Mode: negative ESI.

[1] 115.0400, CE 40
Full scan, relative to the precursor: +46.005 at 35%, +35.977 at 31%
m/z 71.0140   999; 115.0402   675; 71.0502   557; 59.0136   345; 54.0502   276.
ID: C5H7O3-; most likely C5H8O3 as [M-H]-. No structure assigned. It comes off at 1.4 min.
Peak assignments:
  m/z 59.0136 C2H3O2- (loss of C3H4O)
  m/z 71.0140 C3H3O2- (loss of C2H4O)
  m/z 71.0502 C4H7O- (loss of CO2)
  m/z 115.0402 precursor
Possible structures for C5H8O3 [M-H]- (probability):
  5-oxopentanoate, O=CCCCC(=O)O (0.15)
  4-methyloxetane-2-carboxylic acid, CC1CC(C(=O)O)O1 (0.12)
  4-(1-hydroxyethyl)oxetan-2-one, CC(O)C1CC(=O)O1 (0.05)
  something else (0.68)

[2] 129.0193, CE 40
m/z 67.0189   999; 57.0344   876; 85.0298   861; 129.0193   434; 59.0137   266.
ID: C5H5O4-; most likely C5H6O4 as [M-H]-. No structure assigned. It comes off at 6.1 min.
Peak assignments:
  m/z 57.0344 C3H5O- (loss of C2O3)
  m/z 59.0137 C2H3O2- (loss of C3H2O2)
  m/z 67.0189 C4H3O- (loss of CH2O3)
  m/z 85.0298 C4H5O2- (loss of CO2)
  m/z 129.0193 precursor
Possible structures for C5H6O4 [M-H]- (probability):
  3-hydroxy-2,3-dihydrofuran-5-carboxylic acid, O=C(O)C1=CC(O)CO1 (0.07)
  5-hydroxy-5-(hydroxymethyl)furan-2-one, O=C1C=CC(O)(CO)O1 (0.05)
  O=C(O)C(O)=CC=CO (in silico) (0.03)
  something else (0.85)

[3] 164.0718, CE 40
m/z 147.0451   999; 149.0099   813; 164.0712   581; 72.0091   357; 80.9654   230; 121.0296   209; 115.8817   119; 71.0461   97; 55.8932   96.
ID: Best structure, with high confidence: Phenylalanine, NC(Cc1ccccc1)C(=O)O (C9H11NO2, [M-H]-). Class: Carboxylic acids and derivatives. It comes off at 2.8 min.
Peak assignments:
  m/z 72.0091 C2H2NO2- (loss of C7H8)
  m/z 121.0296 C7H5O2- (loss of C2H5N)
  m/z 147.0451 C9H7O2- (loss of NH3)
  m/z 164.0712 precursor
Possible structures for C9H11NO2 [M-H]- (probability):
  Phenylalanine, NC(Cc1ccccc1)C(=O)O (0.93)
  something else (0.07)

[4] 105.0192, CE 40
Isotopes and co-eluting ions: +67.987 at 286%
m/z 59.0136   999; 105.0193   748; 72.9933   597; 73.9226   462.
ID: Ion formula C3H5O4-; adduct and structure open. It comes off at 2.2 min.
Peak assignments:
  m/z 59.0136 C2H3O2- (loss of CH2O2)
  m/z 72.9933 C2HO3- (loss of CH4O)
  m/z 105.0193 precursor

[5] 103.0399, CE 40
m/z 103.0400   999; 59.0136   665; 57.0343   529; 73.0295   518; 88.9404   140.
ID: Ion formula C4H7O3-; adduct and structure open. It comes off at 7.2 min.
Peak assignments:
  m/z 57.0343 C3H5O- (loss of CH2O2)
  m/z 59.0136 C2H3O2- (loss of C2H4O)
  m/z 73.0295 C3H5O2- (loss of CH2O)
  m/z 103.0400 precursor

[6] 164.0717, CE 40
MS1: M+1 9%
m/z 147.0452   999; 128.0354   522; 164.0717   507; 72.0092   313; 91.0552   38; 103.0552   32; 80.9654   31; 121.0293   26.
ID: Best structure, with high confidence: Phenylalanine, NC(Cc1ccccc1)C(=O)O (C9H11NO2, [M-H]-). Class: Carboxylic acids and derivatives. It comes off at 7.3 min.
Peak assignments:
  m/z 72.0092 C2H2NO2- (loss of C7H8)
  m/z 147.0452 C9H7O2- (loss of NH3)
  m/z 164.0717 precursor
Possible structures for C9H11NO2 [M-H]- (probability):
  Phenylalanine, NC(Cc1ccccc1)C(=O)O (0.95)
  something else (0.05)

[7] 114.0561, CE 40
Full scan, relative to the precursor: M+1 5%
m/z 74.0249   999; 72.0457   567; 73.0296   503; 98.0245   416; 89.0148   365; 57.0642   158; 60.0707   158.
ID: C5H8NO2-; most likely C5H9NO2 as [M-H]-. No structure assigned. It comes off at 7.8 min.
Peak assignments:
  m/z 72.0457 C3H6NO- (loss of C2H2O)
  m/z 73.0296 C3H5O2- (loss of C2H3N)
  m/z 74.0249 C2H4NO2- (loss of C3H4)
  m/z 98.0245 C4H4NO2- (loss of CH4)
Possible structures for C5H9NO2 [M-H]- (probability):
  N-Methyldiacetamide, CC(=O)N(C)C(C)=O (0.06)
  2-(prop-1-en-2-ylamino)acetic acid, C=C(C)NCC(=O)O (0.06)
  N-hydroxy-N-prop-1-en-2-ylacetamide, C=C(C)N(O)C(C)=O (0.03)
  N-(2-oxopropyl)acetamide, CC(=O)CNC(C)=O (0.03)
  something else (0.82)

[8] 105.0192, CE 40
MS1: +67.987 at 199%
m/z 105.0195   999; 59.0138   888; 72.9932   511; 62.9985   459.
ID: Ion formula C3H5O4-; adduct and structure open. It comes off at 1.0 min.
Peak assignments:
  m/z 59.0138 C2H3O2- (loss of CH2O2)
  m/z 72.9932 C2HO3- (loss of CH4O)
  m/z 105.0195 precursor

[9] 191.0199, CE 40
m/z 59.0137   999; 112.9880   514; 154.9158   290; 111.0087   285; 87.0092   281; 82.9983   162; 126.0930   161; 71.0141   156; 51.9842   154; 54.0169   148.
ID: Ion formula C6H7O7-; adduct and structure open. It comes off at 6.6 min.
Peak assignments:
  m/z 59.0137 C2H3O2-
  m/z 71.0141 C3H3O2-
  m/z 82.9983 H3O5-
  m/z 87.0092 C3H3O3-
  m/z 111.0087 C5H3O3- (loss of CH4O4)
  m/z 112.9880 C4HO4- (loss of C2H6O3)

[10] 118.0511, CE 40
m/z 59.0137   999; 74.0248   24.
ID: C4H8NO3-; most likely C4H9NO3 as [M-H]-. No structure assigned. Class: Carboxylic acids and derivatives. It comes off at 2.9 min.
Peak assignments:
  m/z 59.0137 C2H3O2- (loss of C2H5NO)
Possible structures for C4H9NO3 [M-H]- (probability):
  threonine, CC(O)C(N)C(=O)O (0.44)
  N-hydroxy-N-(2-hydroxyethyl)acetamide, CC(=O)N(O)CCO (0.09)
  .gamma.-Amino-.beta.-hydroxybutyric acid, NCC(O)CC(=O)O (0.08)
  N-ethoxy-N-hydroxyacetamide, CCON(O)C(C)=O (0.08)
  N-hydroxy-N-(1-hydroxyethyl)acetamide, CC(=O)N(O)C(C)O (0.05)
  something else (0.26)

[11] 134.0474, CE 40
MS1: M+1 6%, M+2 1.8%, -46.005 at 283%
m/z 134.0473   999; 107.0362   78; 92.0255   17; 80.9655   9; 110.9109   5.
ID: Ion formula C5H4N5-; adduct and structure open. It comes off at 0.8 min.
Peak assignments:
  m/z 92.0255 C4H2N3- (loss of CH2N2)
  m/z 107.0362 C4H3N4- (loss of HCN)
  m/z 134.0473 precursor

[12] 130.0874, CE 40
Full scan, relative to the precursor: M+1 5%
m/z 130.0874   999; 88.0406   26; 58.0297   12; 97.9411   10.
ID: Ion formula C6H12NO2-; adduct and structure open. It comes off at 1.9 min.
Peak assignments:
  m/z 58.0297 C2H4NO- (loss of C4H8O)
  m/z 88.0406 C3H6NO2- (loss of C3H6)
  m/z 130.0874 precursor

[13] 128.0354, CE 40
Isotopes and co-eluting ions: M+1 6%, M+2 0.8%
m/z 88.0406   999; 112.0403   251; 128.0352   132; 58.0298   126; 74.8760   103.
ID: Ion formula C5H6NO3-; adduct and structure open. It comes off at 8.3 min.
Peak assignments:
  m/z 58.0298 C2H4NO- (loss of C3H2O2)
  m/z 128.0352 precursor

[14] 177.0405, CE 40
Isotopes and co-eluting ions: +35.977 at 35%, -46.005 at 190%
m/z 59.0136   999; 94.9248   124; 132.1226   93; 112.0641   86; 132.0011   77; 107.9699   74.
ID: Ion formula C6H9O6-; adduct and structure open. It comes off at 6.3 min.
Peak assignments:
  m/z 59.0136 C2H3O2-

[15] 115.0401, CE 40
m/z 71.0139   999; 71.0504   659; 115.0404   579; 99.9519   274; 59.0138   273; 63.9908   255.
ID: C5H7O3-; most likely C5H8O3 as [M-H]-. No structure assigned. It comes off at 1.1 min.
Peak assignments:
  m/z 59.0138 C2H3O2- (loss of C3H4O)
  m/z 71.0139 C3H3O2- (loss of C2H4O)
  m/z 71.0504 C4H7O- (loss of CO2)
  m/z 115.0404 precursor
Possible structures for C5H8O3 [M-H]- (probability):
  5-oxopentanoate, O=CCCCC(=O)O (0.30)
  4-methyloxetane-2-carboxylic acid, CC1CC(C(=O)O)O1 (0.14)
  2,3-dimethyloxirane-2-carboxylic acid, CC1OC1(C)C(=O)O (0.07)
  2-Oxopentanoic acid, CCCC(=O)C(=O)O (0.06)
  something else (0.43)

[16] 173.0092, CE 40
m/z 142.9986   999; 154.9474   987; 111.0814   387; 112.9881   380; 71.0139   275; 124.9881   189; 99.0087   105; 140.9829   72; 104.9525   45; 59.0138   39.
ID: Ion formula C6H5O6-; adduct and structure open. Class: Lactones. It comes off at 8.1 min.
Peak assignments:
  m/z 71.0139 C3H3O2-
  m/z 99.0087 C4H3O3- (loss of C2H2O3)
  m/z 112.9881 C4HO4- (loss of C2H4O2)
  m/z 142.9986 C5H3O5- (loss of CH2O)

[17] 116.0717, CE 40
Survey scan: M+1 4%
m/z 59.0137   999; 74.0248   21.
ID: Ion formula C5H10NO2-; adduct and structure open. It comes off at 0.8 min.
Peak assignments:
  m/z 59.0137 C2H3O2- (loss of C3H7N)

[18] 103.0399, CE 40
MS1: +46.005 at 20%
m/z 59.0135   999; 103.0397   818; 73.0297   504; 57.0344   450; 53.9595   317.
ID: Ion formula C4H7O3-; adduct and structure open. Class: Organooxygen compounds. It comes off at 6.8 min.
Peak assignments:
  m/z 57.0344 C3H5O- (loss of CH2O2)
  m/z 59.0135 C2H3O2- (loss of C2H4O)
  m/z 73.0297 C3H5O2- (loss of CH2O)
  m/z 103.0397 precursor

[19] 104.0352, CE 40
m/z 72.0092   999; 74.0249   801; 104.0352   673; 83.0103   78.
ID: C3H6NO3-; most likely C3H7NO3 as [M-H]-. No structure assigned. It comes off at 7.3 min.
Peak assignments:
  m/z 72.0092 C2H2NO2- (loss of CH4O)
  m/z 74.0249 C2H4NO2- (loss of CH2O)
  m/z 104.0352 precursor
Possible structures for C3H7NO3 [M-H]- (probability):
  SERINE, NC(CO)C(=O)O (0.48)
  1-amino-1,3-dihydroxypropan-2-one, NC(O)C(=O)CO (0.10)
  2,3-dihydroxypropanamide, NC(=O)C(O)CO (0.10)
  something else (0.32)

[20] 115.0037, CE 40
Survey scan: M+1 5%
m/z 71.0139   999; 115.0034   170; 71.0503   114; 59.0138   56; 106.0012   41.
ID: C4H3O4-; most likely C4H4O4 as [M-H]-. No structure assigned. It comes off at 4.7 min.
Peak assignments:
  m/z 59.0138 C2H3O2- (loss of C2O2)
  m/z 71.0139 C3H3O2- (loss of CO2)
  m/z 115.0034 precursor
Possible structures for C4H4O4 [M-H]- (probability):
  Fumaric acid, O=C(O)C=CC(=O)O (0.45)
  something else (0.55)

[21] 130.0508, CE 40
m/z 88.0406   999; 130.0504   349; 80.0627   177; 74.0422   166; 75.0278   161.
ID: C5H8NO3-; most likely C5H9NO3 as [M-H]-. No structure assigned. Class: Carboxylic acids and derivatives. It comes off at 1.3 min.
Peak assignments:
  m/z 88.0406 C3H6NO2- (loss of C2H2O)
  m/z 130.0504 precursor
Possible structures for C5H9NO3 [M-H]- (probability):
  N-acetylalanine, CC(=O)NC(C)C(=O)O (0.41)
  2-(1-hydroxyethenylamino)propanoic acid, C=C(O)NC(C)C(=O)O (0.15)
  N-Acetyl-beta-alanine, CC(=O)NCCC(=O)O (0.11)
  something else (0.33)

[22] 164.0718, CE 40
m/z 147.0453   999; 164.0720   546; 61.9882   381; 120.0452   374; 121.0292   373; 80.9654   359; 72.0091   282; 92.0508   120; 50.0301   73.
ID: Ion formula C9H10NO2-; adduct and structure open. It comes off at 4.0 min.
Peak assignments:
  m/z 72.0091 C2H2NO2- (loss of C7H8)
  m/z 92.0508 C6H6N- (loss of C3H4O2)
  m/z 120.0452 C7H6NO- (loss of C2H4O)
  m/z 121.0292 C7H5O2- (loss of C2H5N)
  m/z 147.0453 C9H7O2- (loss of NH3)
  m/z 164.0720 precursor

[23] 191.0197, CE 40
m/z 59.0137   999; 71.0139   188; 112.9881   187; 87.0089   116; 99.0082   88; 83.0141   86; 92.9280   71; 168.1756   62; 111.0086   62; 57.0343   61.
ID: Ion formula C6H7O7-; adduct and structure open. It comes off at 8.1 min.
Peak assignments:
  m/z 57.0343 C3H5O-
  m/z 59.0137 C2H3O2-
  m/z 71.0139 C3H3O2-
  m/z 83.0141 C4H3O2-
  m/z 87.0089 C3H3O3-
  m/z 99.0082 C4H3O3- (loss of C2H4O4)
  m/z 111.0086 C5H3O3- (loss of CH4O4)
  m/z 112.9881 C4HO4- (loss of C2H6O3)

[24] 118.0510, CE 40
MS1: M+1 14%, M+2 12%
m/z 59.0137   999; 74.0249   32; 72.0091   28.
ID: C4H8NO3-; most likely C4H9NO3 as [M-H]-. No structure assigned. Class: Carboxylic acids and derivatives. It comes off at 4.1 min.
Peak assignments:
  m/z 59.0137 C2H3O2- (loss of C2H5NO)
Possible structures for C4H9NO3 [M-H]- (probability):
  threonine, CC(O)C(N)C(=O)O (0.44)
  N-hydroxy-N-(2-hydroxyethyl)acetamide, CC(=O)N(O)CCO (0.09)
  .gamma.-Amino-.beta.-hydroxybutyric acid, NCC(O)CC(=O)O (0.08)
  N-ethoxy-N-hydroxyacetamide, CCON(O)C(C)=O (0.08)
  N-hydroxy-N-(1-hydroxyethyl)acetamide, CC(=O)N(O)C(C)O (0.05)
  something else (0.26)

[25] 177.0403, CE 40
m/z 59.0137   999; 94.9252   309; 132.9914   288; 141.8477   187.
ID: Ion formula C6H9O6-; adduct and structure open. It comes off at 7.7 min.
Peak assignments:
  m/z 59.0137 C2H3O2-

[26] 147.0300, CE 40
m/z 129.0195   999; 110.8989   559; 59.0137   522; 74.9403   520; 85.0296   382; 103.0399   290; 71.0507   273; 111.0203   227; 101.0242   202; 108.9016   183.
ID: Ion formula C5H7O5-; adduct and structure open. It comes off at 7.1 min.
Peak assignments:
  m/z 59.0137 C2H3O2- (loss of C3H4O3)
  m/z 85.0296 C4H5O2- (loss of CH2O3)
  m/z 101.0242 C4H5O3- (loss of CH2O2)
  m/z 103.0399 C4H7O3- (loss of CO2)
  m/z 129.0195 C5H5O4- (loss of H2O)

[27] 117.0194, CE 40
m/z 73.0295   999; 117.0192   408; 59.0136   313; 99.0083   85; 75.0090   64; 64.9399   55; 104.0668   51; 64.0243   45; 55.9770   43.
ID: Ion formula C4H5O4-; adduct and structure open. It comes off at 1.0 min.
Peak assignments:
  m/z 59.0136 C2H3O2- (loss of C2H2O2)
  m/z 73.0295 C3H5O2- (loss of CO2)
  m/z 75.0090 C2H3O3- (loss of C2H2O)
  m/z 99.0083 C4H3O3- (loss of H2O)
  m/z 117.0192 precursor

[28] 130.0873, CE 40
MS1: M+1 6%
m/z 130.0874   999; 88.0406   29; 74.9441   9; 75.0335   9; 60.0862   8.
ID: Ion formula C6H12NO2-; adduct and structure open. It comes off at 1.3 min.
Peak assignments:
  m/z 88.0406 C3H6NO2- (loss of C3H6)
  m/z 130.0874 precursor

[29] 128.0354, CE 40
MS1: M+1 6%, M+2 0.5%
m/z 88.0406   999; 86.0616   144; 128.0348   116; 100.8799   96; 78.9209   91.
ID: Ion formula C5H6NO3-; adduct and structure open. It comes off at 7.3 min.
Possible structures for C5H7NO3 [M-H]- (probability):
  Pyroglutamic acid, O=C1CCC(C(=O)O)N1 (0.27)
  something else (0.73)

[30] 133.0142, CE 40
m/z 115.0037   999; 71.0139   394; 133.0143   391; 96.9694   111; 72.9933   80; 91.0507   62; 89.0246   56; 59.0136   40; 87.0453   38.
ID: Ion formula C4H5O5-; adduct and structure open. It comes off at 7.1 min.
Peak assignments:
  m/z 59.0136 C2H3O2- (loss of C2H2O3)
  m/z 71.0139 C3H3O2- (loss of CH2O3)
  m/z 72.9933 C2HO3- (loss of C2H4O2)
  m/z 89.0246 C3H5O3- (loss of CO2)
  m/z 115.0037 C4H3O4- (loss of H2O)
  m/z 133.0143 precursor

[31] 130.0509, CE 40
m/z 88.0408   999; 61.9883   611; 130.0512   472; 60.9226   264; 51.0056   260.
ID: Ion formula C5H8NO3-; adduct and structure open. Class: Carboxylic acids and derivatives. It comes off at 4.1 min.
Peak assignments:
  m/z 88.0408 C3H6NO2- (loss of C2H2O)
  m/z 130.0512 precursor

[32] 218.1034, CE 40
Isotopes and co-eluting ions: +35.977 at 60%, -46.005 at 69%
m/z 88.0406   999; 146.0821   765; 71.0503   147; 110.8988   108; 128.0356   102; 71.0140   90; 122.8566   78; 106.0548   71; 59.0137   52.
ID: C9H17NO5, seen as [M-H]-. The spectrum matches pantothenic acid, CC(C)(CO)C(O)C(=O)NCCC(=O)O (MSI level 2). It comes off at 7.0 min.
Peak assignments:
  m/z 59.0137 C2H3O2- acetate or sugar cross-ring ion
  m/z 71.0140 C3H3O2-
  m/z 71.0503 C4H7O- (*C(C)(C)CO)
  m/z 88.0406 C3H6NO2-
  m/z 146.0821 C6H12NO3- (*NC(=O)C(O)C(C)(C)CO)

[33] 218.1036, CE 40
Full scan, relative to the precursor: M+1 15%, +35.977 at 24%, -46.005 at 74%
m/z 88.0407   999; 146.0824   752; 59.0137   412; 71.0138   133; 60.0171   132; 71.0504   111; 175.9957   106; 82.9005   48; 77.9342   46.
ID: [M-H]-, C9H17NO5, CC(C)(CO)C(O)C(=O)NCCC(=O)O, pantothenic acid [level 2] Stereochemistry is not determined. It comes off at 7.5 min.
Peak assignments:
  m/z 59.0137 C2H3O2- acetate or sugar cross-ring ion
  m/z 71.0138 C3H3O2-
  m/z 71.0504 C4H7O- (*C(C)(C)CO)
  m/z 88.0407 C3H6NO2-
  m/z 146.0824 C6H12NO3- (*NC(=O)C(O)C(C)(C)CO)

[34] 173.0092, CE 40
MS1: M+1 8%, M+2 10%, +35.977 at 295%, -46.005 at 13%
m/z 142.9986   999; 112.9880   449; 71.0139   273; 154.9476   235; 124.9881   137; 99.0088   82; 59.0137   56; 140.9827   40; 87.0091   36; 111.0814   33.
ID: Putatively Dehydroascorbic acid (C6H6O6, [M-H]-): O=C1OC(C(O)CO)C(=O)C1=O. (Organoheterocyclic compounds > Lactones). It comes off at 6.1 min.
Peak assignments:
  m/z 59.0137 C2H3O2- acetate or sugar cross-ring ion
  m/z 71.0139 C3H3O2-
  m/z 87.0091 C3H3O3- (loss of C3H2O3)
  m/z 99.0088 C4H3O3- (loss of C2H2O3)
  m/z 112.9880 C4HO4- (*C1OC(=O)C(=O)C1=O)
  m/z 142.9986 C5H3O5- (loss of CH2O)

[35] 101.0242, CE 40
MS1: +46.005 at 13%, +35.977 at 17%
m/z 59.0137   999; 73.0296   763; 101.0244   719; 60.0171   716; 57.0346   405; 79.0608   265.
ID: Ion formula C4H5O3-; adduct and structure open. It comes off at 0.8 min.
Peak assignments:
  m/z 57.0346 C3H5O- (loss of CO2)
  m/z 59.0137 C2H3O2- (loss of C2H2O)
  m/z 73.0296 C3H5O2- (loss of CO)
  m/z 101.0244 precursor

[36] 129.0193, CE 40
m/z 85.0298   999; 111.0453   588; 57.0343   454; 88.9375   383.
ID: C5H5O4-; most likely C5H6O4 as [M-H]-. No structure assigned. It comes off at 4.3 min.
Peak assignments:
  m/z 57.0343 C3H5O- (loss of C2O3)
  m/z 85.0298 C4H5O2- (loss of CO2)
Possible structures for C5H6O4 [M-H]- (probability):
  Acetylpyruvic acid, CC(=O)CC(=O)C(=O)O (0.33)
  4,5-dihydroxy-3-methyl-3H-furan-2-one, CC1C(=O)OC(O)=C1O (0.07)
  Monomethyl fumarate, COC(=O)C=CC(=O)O (0.04)
  something else (0.56)

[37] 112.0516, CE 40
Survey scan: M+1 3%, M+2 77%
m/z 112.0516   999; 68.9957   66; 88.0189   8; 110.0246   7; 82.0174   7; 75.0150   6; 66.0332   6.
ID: Unknown. It comes off at 3.6 min.

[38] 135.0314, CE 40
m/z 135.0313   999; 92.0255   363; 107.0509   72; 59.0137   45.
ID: Ion formula C5H3N4O-; adduct and structure open. It comes off at 6.4 min.
Peak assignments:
  m/z 92.0255 C4H2N3- (loss of HNCO)
  m/z 135.0313 precursor

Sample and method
Source: Homo sapiens
Instrument: Thermo Q Exactive Plus Orbitrap
Run details: material: tumor-infiltrating myeloid cells; clinical group: glioblastoma; chromatography: HILIC; Water''s Xbridge amide (100 x 3mm, 3.5 um); treatment: Tumor
Dataset: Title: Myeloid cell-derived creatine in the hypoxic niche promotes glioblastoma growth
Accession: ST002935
